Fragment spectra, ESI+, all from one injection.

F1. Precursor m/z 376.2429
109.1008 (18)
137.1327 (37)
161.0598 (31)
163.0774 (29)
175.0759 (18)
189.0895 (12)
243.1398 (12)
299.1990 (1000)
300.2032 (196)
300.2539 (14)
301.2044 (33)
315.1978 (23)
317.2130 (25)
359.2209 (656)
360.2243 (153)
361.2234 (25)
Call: Ion C22H34NO4+, likely [M+NH4]+ of C22H30O4; structure open. Elutes at 284 s.
Peak assignments: 299.1990: C20H27O2+ (loss of C2H7NO2); 359.2209: C22H31O4+ (loss of NH3)

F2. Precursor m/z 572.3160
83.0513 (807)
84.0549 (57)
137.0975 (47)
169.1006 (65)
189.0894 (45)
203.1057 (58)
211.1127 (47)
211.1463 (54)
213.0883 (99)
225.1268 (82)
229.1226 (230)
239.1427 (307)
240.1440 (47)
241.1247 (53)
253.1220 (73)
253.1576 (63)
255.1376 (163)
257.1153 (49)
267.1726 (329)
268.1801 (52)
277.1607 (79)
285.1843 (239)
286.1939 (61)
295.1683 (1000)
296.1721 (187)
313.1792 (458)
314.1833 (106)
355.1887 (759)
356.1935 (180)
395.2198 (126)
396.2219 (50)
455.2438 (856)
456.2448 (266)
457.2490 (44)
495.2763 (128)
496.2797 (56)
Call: Ion C32H46NO8+, likely [M+NH4]+ of C32H42O8; structure open. Likely class: Prenol lipids. Elutes at 323 s.
Peak assignments: 137.0975: C9H13O+; 169.1006: C13H13+; 189.0894: C12H13O2+; 203.1057: C13H15O2+; 211.1127: C15H15O+; 211.1463: C16H19+; 213.0883: C14H13O2+; 225.1268: C16H17O+; 229.1226: C15H17O2+; 239.1427: C17H19O+; 241.1247: C16H17O2+; 253.1220: C17H17O2+; 253.1576: C18H21O+; 255.1376: C17H19O2+; 257.1153: C16H17O3+; 267.1726: C19H23O+; 285.1843: C19H25O2+; 295.1683: C20H23O2+; 313.1792: C20H25O3+; 355.1887: C22H27O4+; 395.2198: C25H31O4+ (loss of C7H15NO4); 455.2438: C27H35O6+ (loss of C5H11NO2); 495.2763: C30H39O6+ (loss of C2H7NO2)

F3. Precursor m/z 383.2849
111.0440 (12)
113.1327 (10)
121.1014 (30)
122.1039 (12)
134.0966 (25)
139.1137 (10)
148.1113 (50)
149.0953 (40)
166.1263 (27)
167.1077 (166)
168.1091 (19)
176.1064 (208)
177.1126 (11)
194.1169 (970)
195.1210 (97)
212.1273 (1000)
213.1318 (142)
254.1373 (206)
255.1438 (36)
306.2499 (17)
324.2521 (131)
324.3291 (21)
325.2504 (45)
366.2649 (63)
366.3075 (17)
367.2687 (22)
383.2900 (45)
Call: Ion C21H39N2O4+, likely [M+NH4]+ of C21H35NO4; structure open. Elutes at 389 s.
Peak assignments: 148.1113: C10H14N+; 167.1077: C10H15O2+; 176.1064: C11H14NO+; 194.1169: C11H16NO2+ (loss of C10H23NO2); 212.1273: C11H18NO3+ (loss of C10H21NO); 254.1373: C13H20NO4+ (loss of C8H19N); 324.2521: C19H34NO3+ (loss of C2H5NO); 325.2504: C18H33N2O3+ (loss of C3H6O); 366.2649: C21H36NO4+ (loss of NH3); 383.2900: C21H39N2O4+ (precursor)

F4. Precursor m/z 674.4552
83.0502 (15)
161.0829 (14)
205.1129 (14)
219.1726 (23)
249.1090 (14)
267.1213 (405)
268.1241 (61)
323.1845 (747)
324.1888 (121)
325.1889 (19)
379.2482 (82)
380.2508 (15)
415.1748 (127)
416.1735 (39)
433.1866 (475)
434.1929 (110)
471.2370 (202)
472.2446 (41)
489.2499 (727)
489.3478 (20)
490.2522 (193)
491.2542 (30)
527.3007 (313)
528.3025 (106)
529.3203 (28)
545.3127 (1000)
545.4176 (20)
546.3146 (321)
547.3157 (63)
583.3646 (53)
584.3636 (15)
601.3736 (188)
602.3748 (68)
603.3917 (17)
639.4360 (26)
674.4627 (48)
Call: Ion C39H64NO8+, likely [M+NH4]+ of C39H60O8; structure open. Likely class: Benzene and substituted derivatives. Elutes at 532 s.
Peak assignments: 267.1213: C14H19O5+; 323.1845: C18H27O5+; 379.2482: C22H35O5+; 433.1866: C23H29O8+; 489.2499: C27H37O8+ (loss of C12H27N); 545.3127: C31H45O8+ (loss of C8H19N); 601.3736: C35H53O8+ (loss of C4H11N); 674.4627: C39H64NO8+ (precursor)
Ranked candidates for C39H60O8 [M+NH4]+: CC(C)(C)c1cc(CCC(=O)OCC(CO)(CO)COC(=O)CCc2cc(C(C)(C)C)c(O)c(C(C)(C)C)c2)cc(C(C)(C)C)c1O (0.54); not listed (0.46)

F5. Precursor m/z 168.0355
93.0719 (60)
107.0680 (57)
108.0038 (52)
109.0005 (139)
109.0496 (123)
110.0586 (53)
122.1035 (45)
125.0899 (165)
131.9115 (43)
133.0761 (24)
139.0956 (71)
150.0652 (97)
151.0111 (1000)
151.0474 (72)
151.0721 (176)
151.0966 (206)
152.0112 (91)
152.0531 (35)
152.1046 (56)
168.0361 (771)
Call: Unassigned. Elutes at 555 s.

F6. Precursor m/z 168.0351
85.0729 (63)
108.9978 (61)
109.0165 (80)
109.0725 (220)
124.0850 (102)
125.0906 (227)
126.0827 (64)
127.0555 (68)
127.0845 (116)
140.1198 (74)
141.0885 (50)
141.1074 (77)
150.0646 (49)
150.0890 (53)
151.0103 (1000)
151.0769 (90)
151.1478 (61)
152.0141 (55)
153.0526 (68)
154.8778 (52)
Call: Unknown. Elutes at 604 s.

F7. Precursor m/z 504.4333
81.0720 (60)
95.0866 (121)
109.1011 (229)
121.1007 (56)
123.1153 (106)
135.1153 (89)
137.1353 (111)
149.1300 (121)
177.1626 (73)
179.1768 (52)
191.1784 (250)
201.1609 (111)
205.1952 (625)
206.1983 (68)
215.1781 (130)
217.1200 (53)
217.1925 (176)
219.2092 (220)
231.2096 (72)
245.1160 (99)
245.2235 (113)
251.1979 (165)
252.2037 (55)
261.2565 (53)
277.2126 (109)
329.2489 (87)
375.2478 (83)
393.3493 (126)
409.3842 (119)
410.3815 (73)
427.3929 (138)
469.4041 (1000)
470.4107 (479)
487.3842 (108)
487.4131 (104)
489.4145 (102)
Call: Ion C32H58NO3+, likely [M+NH4]+ of C32H54O3; structure open. Elutes at 906 s.
Peak assignments: 95.0866: C7H11+; 109.1011: C8H13+; 177.1626: C13H21+; 205.1952: C15H25+; 215.1781: C16H23+; 217.1200: C14H17O2+; 217.1925: C16H25+; 219.2092: C16H27+; 231.2096: C17H27+; 245.2235: C18H29+; 251.1979: C16H27O2+; 261.2565: C19H33+; 277.2126: C18H29O2+; 393.3493: C29H45+ (loss of C3H13NO3); 409.3842: C30H49+ (loss of C2H9NO3); 410.3815: C29H48N+ (loss of C3H10O3); 427.3929: C30H51O+ (loss of C2H7NO2); 469.4041: C32H53O2+ (loss of H2O + NH3); 487.4131: C32H55O3+ (loss of NH3)

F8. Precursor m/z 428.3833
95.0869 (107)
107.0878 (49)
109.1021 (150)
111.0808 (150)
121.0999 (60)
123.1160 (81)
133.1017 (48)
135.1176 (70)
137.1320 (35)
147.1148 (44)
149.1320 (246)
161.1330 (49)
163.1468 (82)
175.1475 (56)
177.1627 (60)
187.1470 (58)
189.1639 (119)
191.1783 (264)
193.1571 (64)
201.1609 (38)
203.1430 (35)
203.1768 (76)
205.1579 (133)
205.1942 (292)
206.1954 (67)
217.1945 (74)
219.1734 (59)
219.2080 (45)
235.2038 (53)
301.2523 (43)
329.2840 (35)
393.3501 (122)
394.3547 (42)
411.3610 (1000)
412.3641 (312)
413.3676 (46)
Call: Ion C29H50NO+, likely [M+NH4]+ of C29H46O; structure open. Elutes at 976 s.
Peak assignments: 95.0869: C7H11+; 109.1021: C8H13+; 111.0808: C7H11O+; 133.1017: C10H13+; 147.1148: C11H15+; 177.1627: C13H21+; 187.1470: C14H19+; 189.1639: C14H21+; 193.1571: C13H21O+; 203.1768: C15H23+; 205.1579: C14H21O+; 205.1942: C15H25+; 217.1945: C16H25+; 219.1734: C15H23O+; 219.2080: C16H27+; 235.2038: C16H27O+ (loss of C13H23N); 301.2523: C21H33O+ (loss of C8H17N); 393.3501: C29H45+ (loss of H2O + NH3); 411.3610: C29H47O+ (loss of NH3)
Ranked candidates: CC1CCC2(C)CCC3(C)C(=CCC4C5(C)CCC(O)C(C)(N)C5CCC43C)C2C1C as [M+H]+ (0.10); CC1CCC2(C)CCC3(C)C(=CCC4C5(C)CCC(=O)C(C)C5CCC43C)C2C1C as [M+NH4]+ (0.06); not listed (0.84)

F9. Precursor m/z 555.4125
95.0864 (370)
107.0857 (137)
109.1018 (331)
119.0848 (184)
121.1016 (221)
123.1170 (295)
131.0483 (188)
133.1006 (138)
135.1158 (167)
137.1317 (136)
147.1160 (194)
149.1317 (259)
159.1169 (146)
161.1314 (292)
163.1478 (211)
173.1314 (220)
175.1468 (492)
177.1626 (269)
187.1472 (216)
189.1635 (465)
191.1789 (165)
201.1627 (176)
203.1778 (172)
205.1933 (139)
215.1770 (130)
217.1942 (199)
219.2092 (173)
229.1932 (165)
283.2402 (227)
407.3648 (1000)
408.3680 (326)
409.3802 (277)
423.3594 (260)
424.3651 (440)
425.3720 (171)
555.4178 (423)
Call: Composition C39H55O2+; not identified further. Likely class: Prenol lipids. Elutes at 986 s.
Peak assignments: 95.0864: C7H11+; 107.0857: C8H11+; 109.1018: C8H13+; 119.0848: C9H11+; 131.0483: C9H7O+; 133.1006: C10H13+; 137.1317: C10H17+; 147.1160: C11H15+; 159.1169: C12H15+; 173.1314: C13H17+; 177.1626: C13H21+; 187.1472: C14H19+; 189.1635: C14H21+; 201.1627: C15H21+; 203.1778: C15H23+; 205.1933: C15H25+; 215.1770: C16H23+; 217.1942: C16H25+; 219.2092: C16H27+; 229.1932: C17H25+; 283.2402: C21H31+; 407.3648: C30H47+ (loss of C9H8O2); 409.3802: C30H49+ (loss of C9H6O2); 423.3594: C30H47O+ (loss of C9H8O); 425.3720: C30H49O+ (loss of C9H6O); 555.4178: C39H55O2+ (precursor)

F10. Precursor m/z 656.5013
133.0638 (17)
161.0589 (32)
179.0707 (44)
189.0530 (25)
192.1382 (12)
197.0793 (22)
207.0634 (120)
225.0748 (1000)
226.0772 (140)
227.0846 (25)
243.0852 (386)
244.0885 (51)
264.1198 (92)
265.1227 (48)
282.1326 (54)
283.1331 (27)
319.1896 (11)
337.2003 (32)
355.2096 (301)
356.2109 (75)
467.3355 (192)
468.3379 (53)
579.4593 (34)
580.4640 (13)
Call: Ion C37H70NO8+, likely [M+NH4]+ of C37H66O8; structure open. Elutes at 1010 s.
Peak assignments: 179.0707: C10H11O3+; 207.0634: C11H11O4+; 225.0748: C11H13O5+; 243.0852: C11H15O6+; 265.1227: C18H17O2+; 282.1326: C14H20NO5+; 355.2096: C19H31O6+; 467.3355: C27H47O6+ (loss of C10H23NO2)

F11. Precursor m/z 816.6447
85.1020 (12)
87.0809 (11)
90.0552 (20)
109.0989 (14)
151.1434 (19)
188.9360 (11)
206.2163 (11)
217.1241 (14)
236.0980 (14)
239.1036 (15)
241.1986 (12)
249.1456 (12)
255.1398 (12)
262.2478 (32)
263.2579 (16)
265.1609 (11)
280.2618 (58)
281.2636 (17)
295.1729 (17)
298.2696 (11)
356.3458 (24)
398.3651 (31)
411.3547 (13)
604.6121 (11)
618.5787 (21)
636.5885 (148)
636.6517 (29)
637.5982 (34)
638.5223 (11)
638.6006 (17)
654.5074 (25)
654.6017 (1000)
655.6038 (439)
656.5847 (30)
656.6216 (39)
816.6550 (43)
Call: [M+H]+ of HexCer 40:1;O4, C46H89NO10. Elutes at 1012 s.
Peak assignments: 280.2618: C18H34NO+; 636.5885: C40H78NO4+ (loss of C6H12O6); 654.6017: C40H80NO5+ (loss of C6H10O5); 816.6550: C46H90NO10+ (precursor)

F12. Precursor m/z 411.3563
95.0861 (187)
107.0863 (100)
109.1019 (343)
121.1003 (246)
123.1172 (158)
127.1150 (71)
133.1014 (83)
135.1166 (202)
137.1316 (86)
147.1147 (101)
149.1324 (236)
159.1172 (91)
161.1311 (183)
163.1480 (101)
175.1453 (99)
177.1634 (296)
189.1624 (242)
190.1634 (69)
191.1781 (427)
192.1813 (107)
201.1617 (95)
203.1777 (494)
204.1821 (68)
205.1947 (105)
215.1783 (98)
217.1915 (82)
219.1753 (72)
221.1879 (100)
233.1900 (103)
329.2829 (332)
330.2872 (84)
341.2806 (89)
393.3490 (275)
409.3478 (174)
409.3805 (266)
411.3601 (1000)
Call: Level 4: C24H47N2O3+. Elutes at 1014 s.
Peak assignments: 95.0861: C7H11+; 107.0863: C8H11+; 109.1019: C8H13+; 133.1014: C10H13+; 137.1316: C10H17+; 147.1147: C11H15+; 159.1172: C12H15+; 177.1634: C13H21+; 189.1624: C14H21+; 203.1777: C15H23+; 205.1947: C15H25+; 215.1783: C16H23+ (loss of C8H24N2O3); 217.1915: C11H25N2O2+ (loss of C13H22O); 219.1753: C15H23O+ (loss of C9H24N2O2); 341.2806: C19H37N2O3+ (loss of C5H10); 393.3490: C24H45N2O2+ (loss of H2O); 411.3601: C24H47N2O3+ (precursor)

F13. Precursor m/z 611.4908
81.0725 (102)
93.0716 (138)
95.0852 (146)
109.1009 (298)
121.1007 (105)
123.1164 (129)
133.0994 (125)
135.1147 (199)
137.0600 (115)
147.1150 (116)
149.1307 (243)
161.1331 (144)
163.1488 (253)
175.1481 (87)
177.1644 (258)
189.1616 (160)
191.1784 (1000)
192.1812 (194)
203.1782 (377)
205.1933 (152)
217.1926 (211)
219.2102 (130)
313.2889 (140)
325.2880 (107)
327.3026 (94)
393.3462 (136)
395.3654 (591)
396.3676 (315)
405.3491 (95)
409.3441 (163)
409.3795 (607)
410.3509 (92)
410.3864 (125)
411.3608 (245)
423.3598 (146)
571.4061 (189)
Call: Level 4: C32H60F2N8O | [M+H]+. Elutes at 1033 s.
Peak assignments: 95.0852: C7H11+; 109.1009: C8H13+; 133.0994: C10H13+; 147.1150: C11H15+; 189.1616: C14H21+; 205.1933: C15H25+; 217.1926: C16H25+; 410.3509: C24H45FN3O+

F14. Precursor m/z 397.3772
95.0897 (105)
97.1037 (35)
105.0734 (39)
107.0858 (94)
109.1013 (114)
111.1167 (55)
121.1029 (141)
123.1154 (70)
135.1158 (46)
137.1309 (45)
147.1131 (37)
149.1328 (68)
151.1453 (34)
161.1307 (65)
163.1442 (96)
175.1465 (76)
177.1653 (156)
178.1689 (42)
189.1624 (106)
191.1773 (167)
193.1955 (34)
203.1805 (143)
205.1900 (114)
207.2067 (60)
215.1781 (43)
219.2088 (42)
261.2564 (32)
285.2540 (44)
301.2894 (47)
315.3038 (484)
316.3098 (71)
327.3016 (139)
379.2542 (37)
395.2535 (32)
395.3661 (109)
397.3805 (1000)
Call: Composition C29H49+; not identified further. Elutes at 1123 s.
Peak assignments: 107.0858: C8H11+; 109.1013: C8H13+; 111.1167: C8H15+; 137.1309: C10H17+; 177.1653: C13H21+; 189.1624: C14H21+; 193.1955: C14H25+; 203.1805: C15H23+ (loss of C14H26); 215.1781: C16H23+ (loss of C13H26); 219.2088: C16H27+ (loss of C13H22); 261.2564: C19H33+ (loss of C10H16); 285.2540: C21H33+ (loss of C8H16); 301.2894: C22H37+ (loss of C7H12); 315.3038: C23H39+ (loss of C6H10); 327.3016: C24H39+ (loss of C5H10); 397.3805: C29H49+ (precursor)

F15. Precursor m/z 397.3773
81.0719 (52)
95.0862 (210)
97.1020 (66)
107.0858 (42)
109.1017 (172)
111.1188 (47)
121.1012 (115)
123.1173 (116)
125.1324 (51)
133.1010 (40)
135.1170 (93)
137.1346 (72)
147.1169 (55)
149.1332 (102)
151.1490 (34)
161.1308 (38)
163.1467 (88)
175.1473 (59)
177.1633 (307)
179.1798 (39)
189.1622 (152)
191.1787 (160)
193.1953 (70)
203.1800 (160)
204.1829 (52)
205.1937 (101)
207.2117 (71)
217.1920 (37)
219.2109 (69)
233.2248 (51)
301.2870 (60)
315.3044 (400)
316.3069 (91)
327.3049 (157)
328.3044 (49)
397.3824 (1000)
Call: Composition C29H49+; not identified further. Elutes at 1148 s.
Peak assignments: 95.0862: C7H11+; 97.1020: C7H13+; 107.0858: C8H11+; 109.1017: C8H13+; 125.1324: C9H17+; 133.1010: C10H13+; 147.1169: C11H15+; 151.1490: C11H19+; 177.1633: C13H21+; 179.1798: C13H23+; 189.1622: C14H21+; 193.1953: C14H25+; 203.1800: C15H23+ (loss of C14H26); 205.1937: C15H25+ (loss of C14H24); 207.2117: C15H27+ (loss of C14H22); 219.2109: C16H27+ (loss of C13H22); 233.2248: C17H29+ (loss of C12H20); 301.2870: C22H37+ (loss of C7H12); 315.3044: C23H39+ (loss of C6H10); 327.3049: C24H39+ (loss of C5H10); 397.3824: C29H49+ (precursor)

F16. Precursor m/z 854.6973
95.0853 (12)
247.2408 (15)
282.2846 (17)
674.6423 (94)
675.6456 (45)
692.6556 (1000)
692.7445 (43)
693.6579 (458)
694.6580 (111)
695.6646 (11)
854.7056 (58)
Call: [M+H-H2O]+ of HexCer 44:1;O4, C50H97NO10. Elutes at 1154 s.
Peak assignments: 674.6423: C44H84NO3+ (loss of C6H12O6); 692.6556: C44H86NO4+ (loss of C6H10O5); 854.7056: C50H96NO9+ (precursor)

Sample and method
Source given for the study: eudicotyledons
Instrument: Maxis II q-TOF
Preparation in this study: Plant extracts analysed on a Maxis II q-TOF with MS2 acquisition; solvent blanks and pooled QC injections interspersed.
Project: Various plant parts
